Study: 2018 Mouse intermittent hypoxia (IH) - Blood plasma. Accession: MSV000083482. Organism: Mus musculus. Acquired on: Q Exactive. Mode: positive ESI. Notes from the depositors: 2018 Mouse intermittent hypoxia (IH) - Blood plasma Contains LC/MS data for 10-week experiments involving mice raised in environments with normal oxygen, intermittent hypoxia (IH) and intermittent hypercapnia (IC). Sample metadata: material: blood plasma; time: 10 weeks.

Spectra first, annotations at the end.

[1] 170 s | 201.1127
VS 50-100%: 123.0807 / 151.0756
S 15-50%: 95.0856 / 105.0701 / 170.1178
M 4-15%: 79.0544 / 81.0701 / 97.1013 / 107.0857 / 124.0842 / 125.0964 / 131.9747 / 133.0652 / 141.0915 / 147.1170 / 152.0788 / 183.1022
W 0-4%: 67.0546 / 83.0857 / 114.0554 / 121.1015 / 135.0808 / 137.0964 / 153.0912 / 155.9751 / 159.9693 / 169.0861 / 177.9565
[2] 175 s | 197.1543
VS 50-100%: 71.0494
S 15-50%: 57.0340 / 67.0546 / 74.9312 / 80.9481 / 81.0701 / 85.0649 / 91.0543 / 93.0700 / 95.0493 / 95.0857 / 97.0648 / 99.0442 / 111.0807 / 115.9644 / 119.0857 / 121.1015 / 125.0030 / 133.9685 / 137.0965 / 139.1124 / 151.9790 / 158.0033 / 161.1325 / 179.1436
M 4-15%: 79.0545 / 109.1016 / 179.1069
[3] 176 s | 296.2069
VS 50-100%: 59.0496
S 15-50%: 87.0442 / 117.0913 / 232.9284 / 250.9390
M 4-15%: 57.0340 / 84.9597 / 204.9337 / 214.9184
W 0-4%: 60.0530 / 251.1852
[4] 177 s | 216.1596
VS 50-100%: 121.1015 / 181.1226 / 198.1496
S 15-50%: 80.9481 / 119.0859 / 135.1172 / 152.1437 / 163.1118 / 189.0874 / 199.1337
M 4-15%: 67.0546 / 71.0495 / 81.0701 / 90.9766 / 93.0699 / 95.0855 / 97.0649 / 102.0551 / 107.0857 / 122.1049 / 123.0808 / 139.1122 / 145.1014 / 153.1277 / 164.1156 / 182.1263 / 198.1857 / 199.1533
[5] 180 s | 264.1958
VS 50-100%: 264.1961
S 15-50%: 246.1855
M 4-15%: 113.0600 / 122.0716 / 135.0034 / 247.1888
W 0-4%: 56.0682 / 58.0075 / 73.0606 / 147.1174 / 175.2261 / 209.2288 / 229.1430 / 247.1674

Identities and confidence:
1 (201.1127): C10H17O4+; most likely C10H16O4 as [M+H]+. No structure assigned. (p = 0.90).
Structure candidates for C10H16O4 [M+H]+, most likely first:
- COC(=O)C1C(CC=O)CC(O)C1C: 0.13
- COC(=O)C1CC2CCC1C(O)C2O: 0.05
- 2-(4-methoxycarbonylcyclohexyl)acetic acid, COC(=O)C1CCC(CC(=O)O)CC1: 0.04
- methyl 5-(5-oxooxolan-2-yl)pentanoate, COC(=O)CCCCC1CCC(=O)O1: 0.03
- other: 0.75
Peak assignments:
- 79.0544 = C6H7+ (loss of C4H10O4)
- 81.0701 = C6H9+ (loss of C4H8O4)
- 95.0856 = C7H11+ (loss of C3H6O4)
- 97.1013 = C7H13+ (loss of C3H4O4)
- 105.0701 = C8H9+ (loss of C2H8O4)
- 107.0857 = C8H11+ (loss of C2H6O4)
- 123.0807 = C8H11O+ (loss of C2H6O3)
- 125.0964 = C8H13O+ (loss of C2H4O3)
- 133.0652 = C9H9O+ (loss of CH8O3)
- 141.0915 = C8H13O2+ (loss of C2H4O2)
- 151.0756 = C9H11O2+ (loss of CH6O2)
- 183.1022 = C10H15O3+ (loss of H2O)
2 (197.1543): Ion formula C12H21O2+; adduct and structure open.
Peak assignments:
- 57.0340 = C3H5O+ (loss of C9H16O)
- 67.0546 = C5H7+ (loss of C7H14O2)
- 71.0494 = C4H7O+ (loss of C8H14O)
- 79.0545 = C6H7+ (loss of C6H14O2)
- 81.0701 = C6H9+ (loss of C6H12O2)
- 85.0649 = C5H9O+ (loss of C7H12O)
- 91.0543 = C7H7+ (loss of C5H14O2)
- 93.0700 = C7H9+ (loss of C5H12O2)
- 95.0493 = C6H7O+ (loss of C6H14O)
- 95.0857 = C7H11+ (loss of C5H10O2)
- 97.0648 = C6H9O+ (loss of C6H12O)
- 99.0442 = C5H7O2+ (loss of C7H14)
- 109.1016 = C8H13+ (loss of C4H8O2)
- 111.0807 = C7H11O+ (loss of C5H10O)
- 119.0857 = C9H11+ (loss of C3H10O2)
- 121.1015 = C9H13+ (loss of C3H8O2)
- 137.0965 = C9H13O+ (loss of C3H8O)
- 139.1124 = C9H15O+ (loss of C3H6O)
- 161.1325 = C12H17+ (loss of 2 H2O)
- 179.1436 = C12H19O+ (loss of H2O)
3 (296.2069): C13H30NO6+; most likely C13H26O6 as [M+NH4]+. No structure assigned.
Structure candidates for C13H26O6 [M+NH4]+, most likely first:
- CC(COC(C)COC(C)COC(C)CO)OC=O (in silico): 0.09
- CC(O)COC(C)COC(C)COC(C)COC=O (in silico): 0.06
- other: 0.85
Peak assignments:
- 57.0340 = C3H5O+
- 59.0496 = C3H7O+
- 87.0442 = C4H7O2+
- 117.0913 = C6H13O2+ (loss of C7H17NO4)
4 (216.1596): Ion formula C11H22NO3+; adduct and structure open. (p = 1.00).
Peak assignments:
- 67.0546 = C5H7+ (loss of C6H15NO3)
- 71.0495 = C4H7O+ (loss of C7H15NO2)
- 81.0701 = C6H9+ (loss of C5H13NO3)
- 93.0699 = C7H9+ (loss of C4H13NO3)
- 95.0855 = C7H11+ (loss of C4H11NO3)
- 97.0649 = C6H9O+ (loss of C5H13NO2)
- 107.0857 = C8H11+ (loss of C3H11NO3)
- 119.0859 = C9H11+ (loss of C2H11NO3)
- 121.1015 = C9H13+ (loss of C2H9NO3)
- 123.0808 = C8H11O+ (loss of C3H11NO2)
- 135.1172 = C10H15+ (loss of CH7NO3)
- 139.1122 = C9H15O+ (loss of C2H7NO2)
- 145.1014 = C11H13+ (loss of H9NO3)
- 152.1437 = C10H18N+ (loss of CH2O2 + H2O)
- 153.1277 = C10H17O+ (loss of CH5NO2)
- 163.1118 = C11H15O+ (loss of 2 H2O + NH3)
- 181.1226 = C11H17O2+ (loss of H2O + NH3)
- 198.1496 = C11H20NO2+ (loss of H2O)
- 199.1337 = C11H19O3+ (loss of NH3)
5 (264.1958): Ion formula C16H26NO2+; adduct and structure open.
Structure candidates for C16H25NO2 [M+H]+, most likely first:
- Fawcettimine, CC1CC2CC(=O)C3CCCN4CCCC23C4(O)C1: 0.16
- Lycodoline, CC1CC2CC(=O)C3CCCN4CCCC2(O)C34C1: 0.15
- Annofoline, CC1CC23C4CCCN2CCCC3C(CC4O)C1=O: 0.04
- other: 0.65
Peak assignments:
- 113.0600 = C6H9O2+ (loss of C10H17N)
- 147.1174 = C11H15+ (loss of C5H11NO2)
- 246.1855 = C16H24NO+ (loss of H2O)
- 264.1961 = precursor
